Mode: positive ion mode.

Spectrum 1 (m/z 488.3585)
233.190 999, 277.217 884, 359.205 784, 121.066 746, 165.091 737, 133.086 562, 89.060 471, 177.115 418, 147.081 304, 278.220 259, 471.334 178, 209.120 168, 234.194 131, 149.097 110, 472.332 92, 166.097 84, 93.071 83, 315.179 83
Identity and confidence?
The ion is C26H50NO7+. Likely class: Benzene and substituted derivatives. (p = 1.00). RT = 11.4 min.
Fragment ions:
  93.071: C7H9+
  121.066: C8H9O+
  149.097: C10H13O+
  233.190: C16H25O+
  315.179: C16H27O6+ (C10H23NO lost)
  359.205: C18H31O7+ (C8H19N lost)
  471.334: C26H47O7+ (NH3 lost)
  472.332: C25H46NO7+ (CH4 lost)

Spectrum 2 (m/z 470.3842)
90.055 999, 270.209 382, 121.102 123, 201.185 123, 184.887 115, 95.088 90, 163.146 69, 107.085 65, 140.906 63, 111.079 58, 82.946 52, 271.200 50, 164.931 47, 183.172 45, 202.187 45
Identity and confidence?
Ion C27H52NO5+, likely [M+H]+ of C27H51NO5; structure open. Likely class: Carboxylic acids and derivatives. (p = 0.92). RT = 8.7 min.
Fragment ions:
  90.055: C3H8NO2+
  107.085: C8H11+
  111.079: C7H11O+
  121.102: C9H13+
  201.185: C12H25O2+
  270.209: C15H28NO3+

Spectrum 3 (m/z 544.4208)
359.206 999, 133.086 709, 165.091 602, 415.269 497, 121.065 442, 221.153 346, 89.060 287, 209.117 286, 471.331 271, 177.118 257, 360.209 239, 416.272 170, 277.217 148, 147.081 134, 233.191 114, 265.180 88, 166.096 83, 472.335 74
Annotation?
Ion C30H58NO7+, likely [M+NH4]+ of C30H54O7; structure open. Likely class: Benzene and substituted derivatives. (p = 1.00). RT = 7.9 min.
Fragment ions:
  121.065: C8H9O+
  209.117: C12H17O3+
  233.191: C16H25O+
  265.180: C16H25O3+
  277.217: C18H29O2+
  359.206: C18H31O7+ (C12H27N lost)
  415.269: C22H39O7+ (C8H19N lost)
  471.331: C26H47O7+ (C4H11N lost)

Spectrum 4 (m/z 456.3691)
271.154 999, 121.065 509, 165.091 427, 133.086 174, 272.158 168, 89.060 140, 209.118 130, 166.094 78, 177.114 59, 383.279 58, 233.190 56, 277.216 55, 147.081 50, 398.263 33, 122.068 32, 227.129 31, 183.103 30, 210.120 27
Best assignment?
Ion C26H50NO5+, likely [M+NH4]+ of C26H46O5; structure open. (p = 0.98). RT = 8.0 min.
Fragment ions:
  121.065: C8H9O+
  209.118: C12H17O3+
  233.190: C16H25O+
  271.154: C14H23O5+ (C12H27N lost)
  383.279: C22H39O5+ (C4H11N lost)
Possible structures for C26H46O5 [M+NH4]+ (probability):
  CC(C)(C)CC(C)(C)c1ccc(OCCOCCOCCOCCOC(C)(C)C)cc1 (in silico) 0.13
  something else 0.87

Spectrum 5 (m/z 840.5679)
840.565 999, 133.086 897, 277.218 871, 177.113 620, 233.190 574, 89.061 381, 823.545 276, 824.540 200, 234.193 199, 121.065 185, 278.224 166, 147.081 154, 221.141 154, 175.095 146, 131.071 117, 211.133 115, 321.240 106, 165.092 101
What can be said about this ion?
The ion is C42H82NO15+. (p = 0.94). RT = 10.9 min.
Fragment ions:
  89.061: C4H9O2+
  121.065: C8H9O+
  211.133: C12H19O3+
  233.190: C16H25O+
  277.218: C18H29O2+
  823.545: C42H79O15+ (NH3 lost)
  824.540: C41H78NO15+ (CH4 lost)
  840.565: C42H82NO15+ precursor

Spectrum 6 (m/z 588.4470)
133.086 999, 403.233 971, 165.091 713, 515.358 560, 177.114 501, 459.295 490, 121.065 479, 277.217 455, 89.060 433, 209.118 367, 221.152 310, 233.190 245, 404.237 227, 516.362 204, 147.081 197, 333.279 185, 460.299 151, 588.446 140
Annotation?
Ion C32H62NO8+, likely [M+NH4]+ of C32H58O8; structure open. Likely class: Benzene and substituted derivatives. (p = 0.92). RT = 7.9 min.
Fragment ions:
  121.065: C8H9O+
  209.118: C12H17O3+
  233.190: C16H25O+
  277.217: C18H29O2+
  403.233: C20H35O8+ (C12H27N lost)
  459.295: C24H43O8+ (C8H19N lost)
  515.358: C28H51O8+ (C4H11N lost)
  588.446: C32H62NO8+ precursor

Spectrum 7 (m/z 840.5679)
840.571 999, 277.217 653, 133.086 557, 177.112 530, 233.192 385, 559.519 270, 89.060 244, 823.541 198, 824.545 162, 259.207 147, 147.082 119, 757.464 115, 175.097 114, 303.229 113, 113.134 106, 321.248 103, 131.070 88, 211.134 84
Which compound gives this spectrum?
The ion is C42H82NO15+. (p = 0.94). RT = 11.5 min.
Fragment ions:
  89.060: C4H9O2+
  113.134: C8H17+
  211.134: C12H19O3+
  233.192: C16H25O+
  259.207: C18H27O+
  277.217: C18H29O2+
  823.541: C42H79O15+ (NH3 lost)
  824.545: C41H78NO15+ (CH4 lost)
  840.571: C42H82NO15+ precursor

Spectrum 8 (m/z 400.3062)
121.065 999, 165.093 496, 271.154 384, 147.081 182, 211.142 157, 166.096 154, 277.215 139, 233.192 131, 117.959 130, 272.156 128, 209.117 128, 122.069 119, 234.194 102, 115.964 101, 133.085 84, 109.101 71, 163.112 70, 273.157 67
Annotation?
Ion C22H42NO5+, likely [M+NH4]+ of C22H38O5; structure open. (p = 0.94). RT = 11.0 min.
Fragment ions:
  109.101: C8H13+
  121.065: C8H9O+
  163.112: C11H15O+
  209.117: C12H17O3+ (C10H25NO2 lost)
  271.154: C14H23O5+ (C8H19N lost)
Possible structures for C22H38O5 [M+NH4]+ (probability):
  Triton X-45(n=4), CC(C)(C)CC(C)(C)c1ccc(OCCOCCOCCOCCO)cc1 0.23
  something else 0.77

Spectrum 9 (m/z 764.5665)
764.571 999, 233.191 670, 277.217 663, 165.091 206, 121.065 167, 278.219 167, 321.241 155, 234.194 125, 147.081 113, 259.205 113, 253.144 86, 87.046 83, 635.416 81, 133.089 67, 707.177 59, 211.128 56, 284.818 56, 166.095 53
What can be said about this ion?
Ion C44H78NO9+, likely [M+NH4]+ of C44H74O9; structure open. (p = 0.94). RT = 9.6 min.
Fragment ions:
  121.065: C8H9O+
  233.191: C16H25O+
  253.144: C14H21O4+
  259.205: C18H27O+
  277.217: C18H29O2+
  321.241: C20H33O3+
  635.416: C36H59O9+ (C8H19N lost)
  764.571: C44H78NO9+ precursor
Possible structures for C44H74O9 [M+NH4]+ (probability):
  CCCCCCCCc1ccc(OCCOCCOCCOCCOCCOCCOCCOCCOc2ccc(CCCCCCCC)cc2)cc1 0.09
  CC(C)(C)CC(C)(C)c1ccc(OCCOCCOCCOCCOCCOCCOCCOCCOc2ccc(C(C)(C)CC(C)(C)C)cc2)cc1 (in silico) 0.07
  something else 0.84

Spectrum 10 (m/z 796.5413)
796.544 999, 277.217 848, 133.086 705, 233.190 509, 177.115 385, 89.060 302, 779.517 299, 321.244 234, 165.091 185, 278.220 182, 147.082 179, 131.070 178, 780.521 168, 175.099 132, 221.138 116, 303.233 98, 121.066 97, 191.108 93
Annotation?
The ion is C40H78NO14+. (p = 0.92). RT = 10.6 min.
Fragment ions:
  89.060: C4H9O2+
  121.066: C8H9O+
  191.108: C12H15O2+
  233.190: C16H25O+
  277.217: C18H29O2+
  303.233: C20H31O2+
  321.244: C20H33O3+
  779.517: C40H75O14+ (NH3 lost)
  796.544: C40H78NO14+ precursor

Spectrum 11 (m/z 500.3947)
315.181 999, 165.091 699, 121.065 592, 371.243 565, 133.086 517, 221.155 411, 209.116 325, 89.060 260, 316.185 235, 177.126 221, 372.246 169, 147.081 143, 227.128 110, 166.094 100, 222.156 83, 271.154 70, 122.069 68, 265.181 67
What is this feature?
Ion C28H54NO6+, likely [M+NH4]+ of C28H50O6; structure open. Likely class: Benzene and substituted derivatives. (p = 0.98). RT = 7.9 min.
Fragment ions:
  121.065: C8H9O+
  177.126: C12H17O+
  209.116: C12H17O3+
  227.128: C12H19O4+
  265.181: C16H25O3+
  271.154: C14H23O5+
  315.181: C16H27O6+ (C12H27N lost)
  371.243: C20H35O6+ (C8H19N lost)

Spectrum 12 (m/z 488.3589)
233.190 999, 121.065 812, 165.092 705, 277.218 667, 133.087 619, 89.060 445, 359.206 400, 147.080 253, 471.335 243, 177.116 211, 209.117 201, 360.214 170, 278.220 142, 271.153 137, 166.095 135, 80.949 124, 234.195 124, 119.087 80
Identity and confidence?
The ion is C26H50NO7+. Likely class: Benzene and substituted derivatives. (p = 1.00). RT = 11.9 min.
Fragment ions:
  119.087: C9H11+
  121.065: C8H9O+
  209.117: C12H17O3+
  233.190: C16H25O+
  271.153: C14H23O5+
  359.206: C18H31O7+ (C8H19N lost)
  471.335: C26H47O7+ (NH3 lost)

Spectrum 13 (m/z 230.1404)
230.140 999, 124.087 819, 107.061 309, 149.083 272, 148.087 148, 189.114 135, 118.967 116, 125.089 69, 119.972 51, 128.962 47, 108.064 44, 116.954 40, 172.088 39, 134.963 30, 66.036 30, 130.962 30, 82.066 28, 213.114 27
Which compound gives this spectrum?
The ion is C12H16N5+. Likely class: Diazines. (p = 1.00). RT = 12.2 min.
Fragment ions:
  107.061: C6H7N2+ (C6H9N3 lost)
  124.087: C6H10N3+ (C6H6N2 lost)
  148.087: C8H10N3+ (C4H6N2 lost)
  149.083: C7H9N4+ (C5H7N lost)
  172.088: C10H10N3+ (C2H6N2 lost)
  189.114: C10H13N4+ (C2H3N lost)
  230.140: C12H16N5+ precursor

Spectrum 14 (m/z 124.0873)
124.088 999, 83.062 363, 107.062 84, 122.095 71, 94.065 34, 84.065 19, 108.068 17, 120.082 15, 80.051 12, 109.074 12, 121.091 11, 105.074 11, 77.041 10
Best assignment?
The ion is C6H10N3+. May be an in-source fragment. (p = 1.00). RT = 12.2 min.
Fragment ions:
  83.062: C4H7N2+ (C2H3N lost)
  124.088: C6H10N3+ precursor

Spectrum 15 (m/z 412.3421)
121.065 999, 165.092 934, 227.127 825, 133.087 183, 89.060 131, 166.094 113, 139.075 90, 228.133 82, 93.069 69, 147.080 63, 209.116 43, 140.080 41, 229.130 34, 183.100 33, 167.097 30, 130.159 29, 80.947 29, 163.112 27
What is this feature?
Ion C24H46NO4+, likely [M+NH4]+ of C24H42O4; structure open. (p = 0.93). RT = 8.0 min.
Fragment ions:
  93.069: C7H9+
  121.065: C8H9O+
  139.075: C8H11O2+
  209.116: C12H17O3+
  227.127: C12H19O4+ (C12H27N lost)
Possible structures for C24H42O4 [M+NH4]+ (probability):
  2-[2-(2-dodecoxyethoxy)ethoxy]ethoxybenzene, CCCCCCCCCCCCOCCOCCOCCOc1ccccc1 0.26
  something else 0.74

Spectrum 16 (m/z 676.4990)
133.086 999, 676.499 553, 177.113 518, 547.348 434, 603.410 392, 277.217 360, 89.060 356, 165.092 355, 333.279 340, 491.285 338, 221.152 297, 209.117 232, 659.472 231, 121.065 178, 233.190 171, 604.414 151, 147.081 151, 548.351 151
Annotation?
Ion C36H70NO10+, likely [M+NH4]+ of C36H66O10; structure open. Likely class: Benzene and substituted derivatives. (p = 0.97). RT = 7.9 min.
Fragment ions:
  121.065: C8H9O+
  209.117: C12H17O3+
  233.190: C16H25O+
  277.217: C18H29O2+
  333.279: C22H37O2+
  491.285: C24H43O10+ (C12H27N lost)
  547.348: C28H51O10+ (C8H19N lost)
  603.410: C32H59O10+ (C4H11N lost)
  659.472: C36H67O10+ (NH3 lost)
  676.499: C36H70NO10+ precursor

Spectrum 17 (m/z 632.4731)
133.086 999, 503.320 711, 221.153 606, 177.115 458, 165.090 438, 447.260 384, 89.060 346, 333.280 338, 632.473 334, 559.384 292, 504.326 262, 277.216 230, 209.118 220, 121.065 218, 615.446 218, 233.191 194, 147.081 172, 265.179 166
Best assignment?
The ion is C34H66NO9+. Likely class: Benzene and substituted derivatives. (p = 0.99). RT = 7.9 min.
Fragment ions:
  121.065: C8H9O+
  209.118: C12H17O3+
  233.191: C16H25O+
  265.179: C16H25O3+
  277.216: C18H29O2+
  333.280: C22H37O2+
  447.260: C22H39O9+ (C12H27N lost)
  503.320: C26H47O9+ (C8H19N lost)
  559.384: C30H55O9+ (C4H11N lost)
  615.446: C34H63O9+ (NH3 lost)
  632.473: C34H66NO9+ precursor

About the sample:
Acquired on: maXis
Method: C18 RP-UHPLC, Bruker maXis Impact
Run type: blank
Dataset: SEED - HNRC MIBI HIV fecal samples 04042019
Tags: CMI, SEED, HIV, fecal, Human
Accession: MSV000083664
